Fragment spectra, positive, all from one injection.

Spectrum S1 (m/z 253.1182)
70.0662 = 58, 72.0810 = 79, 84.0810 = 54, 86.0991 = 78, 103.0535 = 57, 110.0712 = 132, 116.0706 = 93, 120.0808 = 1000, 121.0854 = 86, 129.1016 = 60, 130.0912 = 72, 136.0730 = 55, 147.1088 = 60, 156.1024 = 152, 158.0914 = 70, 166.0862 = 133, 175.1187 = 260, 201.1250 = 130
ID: C12H17N2O4+; most likely C12H16N2O4 as [M+H]+. No structure assigned. Class: Carboxylic acids and derivatives. Estimated probability 0.96. RT 53 s.
Fragment ions: 72.0810 C4H10N+; 84.0810 C5H10N+; 103.0535 C8H7+; 116.0706 C5H10NO2+; 156.1024 C8H14NO2+; 166.0862 C9H12NO2+
Structure candidates for C12H16N2O4 [M+H]+, most likely first: Ser-phe, NC(CO)C(=O)NC(Cc1ccccc1)C(=O)O 0.16; H-Phe-Ser-OH, NC(Cc1ccccc1)C(=O)NC(CO)C(=O)O 0.14; none of these 0.70

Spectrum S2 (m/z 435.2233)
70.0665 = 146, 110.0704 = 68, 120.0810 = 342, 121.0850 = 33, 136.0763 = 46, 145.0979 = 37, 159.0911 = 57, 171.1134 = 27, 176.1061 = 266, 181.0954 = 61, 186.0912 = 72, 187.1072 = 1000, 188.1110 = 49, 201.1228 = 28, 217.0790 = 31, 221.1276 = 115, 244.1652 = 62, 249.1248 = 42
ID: C21H31N4O6+; most likely C21H30N4O6 as [M+H]+. No structure assigned. Class: Polypeptides. Estimated probability 0.97. RT 105 s.
Fragment ions: 110.0704 C5H8N3+; 136.0763 C8H10NO+; 159.0911 C10H11N2+; 176.1061 C11H14NO+; 186.0912 C12H12NO+; 187.1072 C8H15N2O3+; 221.1276 C12H17N2O2+; 244.1652 C11H22N3O3+
Structure candidates for C21H30N4O6 [M+H]+, most likely first: CC(NC(=O)C1CCCN1C(=O)C(NC(=O)C(N)Cc1ccccc1)C(C)O)C(=O)O (in silico) 0.21; none of these 0.79

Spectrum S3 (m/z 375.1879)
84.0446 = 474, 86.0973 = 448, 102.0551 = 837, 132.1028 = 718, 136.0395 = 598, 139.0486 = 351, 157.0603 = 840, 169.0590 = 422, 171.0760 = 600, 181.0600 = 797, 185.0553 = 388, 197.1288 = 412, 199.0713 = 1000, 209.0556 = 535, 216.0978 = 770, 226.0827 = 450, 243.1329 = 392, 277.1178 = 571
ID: C15H27N4O7+; most likely C15H26N4O7 as [M+H]+. No structure assigned. Estimated probability 0.97. RT 54 s.
Fragment ions: 84.0446 C4H6NO+; 86.0973 C5H12N+; 102.0551 C4H8NO2+; 136.0395 C7H6NO2+; 157.0603 C6H9N2O3+; 171.0760 C7H11N2O3+; 181.0600 C8H9N2O3+; 185.0553 C7H9N2O4+; 197.1288 C10H17N2O2+; 199.0713 C8H11N2O4+; 216.0978 C8H14N3O4+; 226.0827 C9H12N3O4+; 243.1329 C11H19N2O4+; 277.1178 C14H17N2O4+
Structure candidates for C15H26N4O7 [M+H]+, most likely first: Asn-Glu-Leu, CC(C)CC(NC(=O)C(CCC(=O)O)NC(=O)C(N)CC(N)=O)C(=O)O 0.13; Asn-Glu-Ile, CCC(C)C(NC(=O)C(CCC(=O)O)NC(=O)C(N)CC(N)=O)C(=O)O 0.09; none of these 0.78

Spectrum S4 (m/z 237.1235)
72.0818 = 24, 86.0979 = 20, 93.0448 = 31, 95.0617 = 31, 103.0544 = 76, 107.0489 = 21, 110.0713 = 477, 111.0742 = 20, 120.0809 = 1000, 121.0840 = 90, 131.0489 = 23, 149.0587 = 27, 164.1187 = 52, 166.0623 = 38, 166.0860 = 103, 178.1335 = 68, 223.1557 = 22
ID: C12H17N2O3+; most likely C12H16N2O3 as [M+H]+. No structure assigned. Class: Carboxylic acids and derivatives. Estimated probability 0.94. RT 59 s.
Fragment ions: 103.0544 C8H7+; 166.0860 C9H12NO2+

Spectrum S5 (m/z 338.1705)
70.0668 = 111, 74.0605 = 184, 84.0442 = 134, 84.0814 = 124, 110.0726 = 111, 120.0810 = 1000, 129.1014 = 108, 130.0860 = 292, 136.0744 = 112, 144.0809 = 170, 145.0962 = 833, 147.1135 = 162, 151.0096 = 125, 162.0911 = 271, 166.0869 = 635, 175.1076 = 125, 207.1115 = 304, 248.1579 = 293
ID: C16H24N3O5+; most likely C16H23N3O5 as [M+H]+. No structure assigned. Estimated probability 0.99. RT 108 s.
Fragment ions: 74.0605 C3H8NO+; 84.0442 C4H6NO+; 84.0814 C5H10N+; 130.0860 C6H12NO2+; 144.0809 C10H10N+; 145.0962 C6H13N2O2+; 147.1135 C6H15N2O2+; 162.0911 C10H12NO+; 166.0869 C9H12NO2+; 175.1076 C7H15N2O3+; 207.1115 C11H15N2O2+

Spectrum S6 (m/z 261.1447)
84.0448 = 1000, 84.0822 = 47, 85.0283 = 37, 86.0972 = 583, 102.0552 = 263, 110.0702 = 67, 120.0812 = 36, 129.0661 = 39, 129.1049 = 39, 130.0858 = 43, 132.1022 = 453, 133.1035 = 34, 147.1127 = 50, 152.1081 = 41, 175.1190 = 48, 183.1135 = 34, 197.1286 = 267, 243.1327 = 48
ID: C11H21N2O5+; most likely C11H20N2O5 as [M+H]+. No structure assigned. Class: Carboxylic acids and derivatives. Estimated probability 0.98. RT 44 s.
Fragment ions: 84.0448 C4H6NO+; 86.0972 C5H12N+; 102.0552 C4H8NO2+; 130.0858 C6H12NO2+; 132.1022 C6H14NO2+; 147.1127 C6H15N2O2+; 197.1286 C10H17N2O2+; 243.1327 C11H19N2O4+
Structure candidates for C11H20N2O5 [M+H]+, most likely first: Glu-Leu, CC(C)CC(NC(=O)C(N)CCC(=O)O)C(=O)O 0.50; glutamylisoleucine, CCC(C)C(NC(=O)C(N)CCC(=O)O)C(=O)O 0.04; none of these 0.46

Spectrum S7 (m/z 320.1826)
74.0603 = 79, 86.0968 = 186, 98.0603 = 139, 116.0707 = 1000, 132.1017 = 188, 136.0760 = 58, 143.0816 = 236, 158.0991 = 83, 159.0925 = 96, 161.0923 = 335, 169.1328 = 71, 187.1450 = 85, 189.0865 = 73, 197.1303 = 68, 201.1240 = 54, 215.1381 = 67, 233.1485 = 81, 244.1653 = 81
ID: C13H26N3O6+; most likely C13H25N3O6 as [M+H]+. No structure assigned. Estimated probability 0.91. RT 46 s.
Fragment ions: 74.0603 C3H8NO+; 86.0968 C5H12N+; 98.0603 C5H8NO+; 116.0707 C5H10NO2+; 132.1017 C6H14NO2+; 136.0760 C8H10NO+; 143.0816 C6H11N2O2+; 161.0923 C6H13N2O3+; 169.1328 C9H17N2O+; 189.0865 C7H13N2O4+; 201.1240 C9H17N2O3+; 215.1381 C10H19N2O3+; 233.1485 C10H21N2O4+; 244.1653 C11H22N3O3+
Structure candidates for C13H25N3O6 [M+H]+, most likely first: Ser-Thr-Ile, CCC(C)C(NC(=O)C(NC(=O)C(N)CO)C(C)O)C(=O)O 0.14; Ser-Thr-Leu, CC(C)CC(NC(=O)C(NC(=O)C(N)CO)C(C)O)C(=O)O 0.10; none of these 0.76

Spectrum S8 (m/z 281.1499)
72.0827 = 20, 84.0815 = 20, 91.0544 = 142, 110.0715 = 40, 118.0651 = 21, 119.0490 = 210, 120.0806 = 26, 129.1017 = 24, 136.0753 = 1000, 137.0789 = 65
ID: Tyrosyl-Valine, C14H20N2O4, [M+H]+, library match (level 2). SMILES CC(C)C(NC(=O)C(N)Cc1ccc(O)cc1)C(=O)O. (Organic acids and derivatives > Carboxylic acids and derivatives). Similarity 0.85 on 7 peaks. RT 40 s.
Fragment ions: 91.0544 C7H7+ benzyl/tropylium; 119.0490 C8H7O+; 136.0753 C8H10NO+ tyrosine immonium

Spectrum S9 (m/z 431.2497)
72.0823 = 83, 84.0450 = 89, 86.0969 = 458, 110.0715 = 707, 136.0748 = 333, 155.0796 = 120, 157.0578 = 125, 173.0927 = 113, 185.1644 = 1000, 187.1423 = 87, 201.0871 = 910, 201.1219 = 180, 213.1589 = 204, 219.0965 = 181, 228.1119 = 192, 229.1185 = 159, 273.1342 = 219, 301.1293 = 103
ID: C19H35N4O7+; most likely C19H34N4O7 as [M+H]+. No structure assigned. Estimated probability 0.92. RT 98 s.
Fragment ions: 84.0450 C4H6NO+; 86.0969 C5H12N+; 110.0715 C5H8N3+; 136.0748 C8H10NO+; 173.0927 C7H13N2O3+; 185.1644 C10H21N2O+; 201.0871 C8H13N2O4+; 201.1219 C9H17N2O3+; 213.1589 C11H21N2O2+; 219.0965 C8H15N2O5+; 228.1119 C13H14N3O+; 229.1185 C10H17N2O4+; 273.1342 C13H21O6+; 301.1293 C14H21O7+

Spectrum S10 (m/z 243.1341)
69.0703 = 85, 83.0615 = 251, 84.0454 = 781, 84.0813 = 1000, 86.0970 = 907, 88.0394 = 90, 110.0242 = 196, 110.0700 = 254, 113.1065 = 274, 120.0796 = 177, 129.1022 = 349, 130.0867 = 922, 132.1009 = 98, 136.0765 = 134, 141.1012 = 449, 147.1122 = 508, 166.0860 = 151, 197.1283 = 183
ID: Ion formula C11H19N2O4+; adduct and structure open. Estimated probability 0.99. RT 38 s.
Fragment ions: 69.0703 C5H9+; 84.0813 C5H10N+; 86.0970 C5H12N+; 88.0394 C3H6NO2+; 110.0242 C5H4NO2+; 113.1065 C6H13N2+; 130.0867 C6H12NO2+; 132.1009 C6H14NO2+; 141.1012 C7H13N2O+; 147.1122 C6H15N2O2+; 166.0860 C9H12NO2+; 197.1283 C10H17N2O2+

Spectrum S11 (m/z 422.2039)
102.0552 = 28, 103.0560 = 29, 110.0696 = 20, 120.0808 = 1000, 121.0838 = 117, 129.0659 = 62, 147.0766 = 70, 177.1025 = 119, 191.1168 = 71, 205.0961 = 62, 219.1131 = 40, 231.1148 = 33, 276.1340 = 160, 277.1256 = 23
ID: C19H28N5O6+; most likely C19H27N5O6 as [M+H]+. No structure assigned. Class: Polypeptides. Estimated probability 0.96. RT 89 s.
Fragment ions: 129.0659 C5H9N2O2+; 147.0766 C5H11N2O3+; 177.1025 C10H13N2O+; 191.1168 C11H15N2O+; 205.0961 C11H13N2O2+; 276.1340 C14H18N3O3+

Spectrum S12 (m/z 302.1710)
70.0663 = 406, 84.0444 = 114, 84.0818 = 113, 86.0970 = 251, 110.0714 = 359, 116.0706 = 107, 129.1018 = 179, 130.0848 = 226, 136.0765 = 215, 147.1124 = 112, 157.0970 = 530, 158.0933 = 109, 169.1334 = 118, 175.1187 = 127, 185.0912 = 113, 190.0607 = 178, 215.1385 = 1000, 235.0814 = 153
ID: C13H24N3O5+; most likely C13H23N3O5 as [M+H]+. No structure assigned. Estimated probability 0.94. RT 33 s.
Fragment ions: 84.0444 C4H6NO+; 86.0970 C5H12N+; 110.0714 C5H8N3+; 116.0706 C5H10NO2+; 147.1124 C6H15N2O2+; 157.0970 C7H13N2O2+; 169.1334 C9H17N2O+; 185.0912 C8H13N2O3+; 215.1385 C10H19N2O3+

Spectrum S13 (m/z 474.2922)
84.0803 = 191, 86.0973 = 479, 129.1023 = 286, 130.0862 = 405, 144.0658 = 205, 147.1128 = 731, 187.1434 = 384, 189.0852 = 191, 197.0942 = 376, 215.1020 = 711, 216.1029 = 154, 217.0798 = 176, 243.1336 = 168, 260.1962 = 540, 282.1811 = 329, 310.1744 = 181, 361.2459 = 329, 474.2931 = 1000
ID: C21H40N5O7+; most likely C21H39N5O7 as [M+H]+. No structure assigned. Class: Carboxylic acids and derivatives. Estimated probability 0.96. RT 94 s.
Fragment ions: 84.0803 C5H10N+; 86.0973 C5H12N+; 130.0862 C6H12NO2+; 144.0658 C6H10NO3+; 147.1128 C6H15N2O2+; 187.1434 C9H19N2O2+; 197.0942 C12H11N3+•; 215.1020 C9H15N2O4+; 217.0798 C6H11N5O4+•; 243.1336 C11H19N2O4+; 260.1962 C12H26N3O3+; 282.1811 C14H24N3O3+; 310.1744 C15H24N3O4+; 474.2931 precursor
Structure candidates for C21H39N5O7 [M+H]+, most likely first: CC(=O)NC(C)C(=O)NC(C(=O)NC(CC(C)C)C(=O)NC(CCCCN)C(=O)O)C(C)O (in silico) 0.13; none of these 0.87

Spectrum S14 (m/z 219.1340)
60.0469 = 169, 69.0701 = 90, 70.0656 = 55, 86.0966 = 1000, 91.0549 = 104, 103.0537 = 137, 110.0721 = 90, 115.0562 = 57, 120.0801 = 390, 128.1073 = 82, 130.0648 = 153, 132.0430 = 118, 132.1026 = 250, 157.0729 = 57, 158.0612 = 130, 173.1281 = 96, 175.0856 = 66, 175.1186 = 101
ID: C9H19N2O4+; most likely C9H18N2O4 as [M+H]+. No structure assigned. Class: Carboxylic acids and derivatives. Estimated probability 0.95. RT 33 s.
Fragment ions: 69.0701 C5H9+; 70.0656 C4H8N+; 86.0966 C5H12N+; 91.0549 C7H7+; 103.0537 C8H7+; 128.1073 C7H14NO+; 130.0648 C9H8N+; 132.1026 C6H14NO2+; 173.1281 C8H17N2O2+
Structure candidates for C9H18N2O4 [M+H]+, most likely first: Serylleucine, CC(C)CC(NC(=O)C(N)CO)C(=O)O 0.30; Ser-Ile, CCC(C)C(NC(=O)C(N)CO)C(=O)O 0.06; none of these 0.64

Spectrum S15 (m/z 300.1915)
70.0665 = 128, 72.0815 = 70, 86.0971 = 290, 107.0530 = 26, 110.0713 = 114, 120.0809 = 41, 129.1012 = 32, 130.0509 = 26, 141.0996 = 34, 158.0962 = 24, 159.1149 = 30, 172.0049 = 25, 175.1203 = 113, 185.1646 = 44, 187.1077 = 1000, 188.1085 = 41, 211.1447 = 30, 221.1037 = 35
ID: C14H26N3O4+; most likely C14H25N3O4 as [M+H]+. No structure assigned. Estimated probability 0.97. RT 59 s.
Fragment ions: 72.0815 C4H10N+; 86.0971 C5H12N+; 110.0713 C5H8N3+; 185.1646 C10H21N2O+; 187.1077 C8H15N2O3+
Structure candidates for C14H25N3O4 [M+H]+, most likely first: Ile-Pro-Ala, CCC(C)C(N)C(=O)N1CCCC1C(=O)NC(C)C(=O)O 0.06; Leu-Pro-Ala, CC(C)CC(N)C(=O)N1CCCC1C(=O)NC(C)C(=O)O 0.04; none of these 0.90

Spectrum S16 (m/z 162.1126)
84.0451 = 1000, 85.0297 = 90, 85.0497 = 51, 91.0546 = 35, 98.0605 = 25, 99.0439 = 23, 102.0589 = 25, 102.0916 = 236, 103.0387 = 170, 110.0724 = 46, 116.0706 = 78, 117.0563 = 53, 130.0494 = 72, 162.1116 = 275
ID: Ion formula C7H16NO3+; adduct and structure open. Estimated probability 1.00. RT 16 s.
Fragment ions: 84.0451 C4H6NO+; 102.0916 C5H12NO+; 103.0387 C4H7O3+; 116.0706 C5H10NO2+; 162.1116 precursor
Structure candidates for C7H16NO3 [M]+, most likely first: Carnitine, C[N+](C)(C)CC(O)CC(=O)O 0.24; none of these 0.76

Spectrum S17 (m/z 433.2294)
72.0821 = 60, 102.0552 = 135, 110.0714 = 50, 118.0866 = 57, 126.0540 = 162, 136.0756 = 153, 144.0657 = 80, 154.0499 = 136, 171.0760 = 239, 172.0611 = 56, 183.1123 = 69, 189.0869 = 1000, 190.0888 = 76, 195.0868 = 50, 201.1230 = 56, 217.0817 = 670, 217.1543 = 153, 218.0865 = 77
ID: C18H33N4O8+; most likely C18H32N4O8 as [M+H]+. No structure assigned. Estimated probability 0.94. RT 80 s.
Fragment ions: 102.0552 C4H8NO2+; 110.0714 C5H8N3+; 118.0866 C5H12NO2+; 126.0540 C6H8NO2+; 136.0756 C8H10NO+; 144.0657 C6H10NO3+; 154.0499 C7H8NO3+; 171.0760 C7H11N2O3+; 172.0611 C7H10NO4+; 183.1123 C9H15N2O2+; 189.0869 C7H13N2O4+; 201.1230 C9H17N2O3+; 217.0817 C8H13N2O5+; 217.1543 C10H21N2O3+
Structure candidates for C18H32N4O8 [M+H]+, most likely first: CC(C)C(NC(=O)C(NC(=O)C(CCC(=O)O)NC(=O)C(N)CO)C(C)C)C(=O)O (in silico) 0.18; none of these 0.82

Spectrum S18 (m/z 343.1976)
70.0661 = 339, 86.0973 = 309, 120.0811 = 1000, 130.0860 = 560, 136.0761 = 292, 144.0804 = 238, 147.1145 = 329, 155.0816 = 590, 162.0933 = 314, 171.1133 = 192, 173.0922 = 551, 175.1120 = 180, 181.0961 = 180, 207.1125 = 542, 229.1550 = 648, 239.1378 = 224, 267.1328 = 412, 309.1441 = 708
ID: C15H27N4O5+; most likely C15H26N4O5 as [M+H]+. No structure assigned. Estimated probability 0.93. RT 90 s.
Fragment ions: 130.0860 C6H12NO2+; 136.0761 C8H10NO+; 144.0804 C10H10N+; 155.0816 C7H11N2O2+; 171.1133 C8H15N2O2+; 173.0922 C7H13N2O3+; 175.1120 C12H15O+; 181.0961 C9H13N2O2+; 207.1125 C11H15N2O2+; 229.1550 C11H21N2O3+; 239.1378 C12H19N2O3+; 267.1328 C13H19N2O4+

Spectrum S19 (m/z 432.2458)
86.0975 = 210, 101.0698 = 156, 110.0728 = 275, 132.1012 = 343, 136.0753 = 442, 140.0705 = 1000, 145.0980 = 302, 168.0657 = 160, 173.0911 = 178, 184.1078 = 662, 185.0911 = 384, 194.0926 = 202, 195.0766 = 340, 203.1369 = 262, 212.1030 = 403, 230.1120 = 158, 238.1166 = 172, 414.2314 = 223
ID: C18H34N5O7+; most likely C18H33N5O7 as [M+H]+. No structure assigned. Estimated probability 0.93. RT 85 s.
Fragment ions: 132.1012 C6H14NO2+; 136.0753 C8H10NO+; 140.0705 C7H10NO2+; 168.0657 C8H10NO3+; 173.0911 C7H13N2O3+; 184.1078 C8H14N3O2+; 185.0911 C8H13N2O3+; 194.0926 C9H12N3O2+; 195.0766 C9H11N2O3+; 212.1030 C9H14N3O3+; 230.1120 C9H16N3O4+; 414.2314 C18H32N5O6+
Structure candidates for C18H33N5O7 [M+H]+, most likely first: CC(C)CC(NC(=O)C(C)NC(=O)C(NC(=O)C(N)CCC(N)=O)C(C)O)C(=O)O (in silico) 0.09; CCC(C)C(NC(=O)C(C)NC(=O)C(NC(=O)C(N)CCC(N)=O)C(C)O)C(=O)O (in silico) 0.05; none of these 0.86

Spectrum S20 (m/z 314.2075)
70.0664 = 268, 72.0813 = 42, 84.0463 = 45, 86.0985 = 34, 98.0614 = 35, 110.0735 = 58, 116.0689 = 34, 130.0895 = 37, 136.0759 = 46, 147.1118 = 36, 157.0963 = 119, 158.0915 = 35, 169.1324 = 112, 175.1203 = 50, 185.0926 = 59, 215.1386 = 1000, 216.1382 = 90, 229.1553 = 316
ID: C15H28N3O4+; most likely C15H27N3O4 as [M+H]+. No structure assigned. Estimated probability 0.99. RT 85 s.
Fragment ions: 72.0813 C4H10N+; 136.0759 C8H10NO+; 157.0963 C7H13N2O2+; 169.1324 C9H17N2O+; 185.0926 C8H13N2O3+; 215.1386 C10H19N2O3+; 216.1382 C14H18NO+; 229.1553 C11H21N2O3+
Structure candidates for C15H27N3O4 [M+H]+, most likely first: Val-Pro-Val, CC(C)C(N)C(=O)N1CCCC1C(=O)NC(C(=O)O)C(C)C 0.22; Pro-Val-Val, CC(C)C(NC(=O)C(NC(=O)C1CCCN1)C(C)C)C(=O)O 0.06; none of these 0.72

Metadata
Species: Mus musculus
MS platform: impact
Method: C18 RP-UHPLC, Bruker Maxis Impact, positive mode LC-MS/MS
Tags: GNPS, Metabolomics, mus musculus
Repository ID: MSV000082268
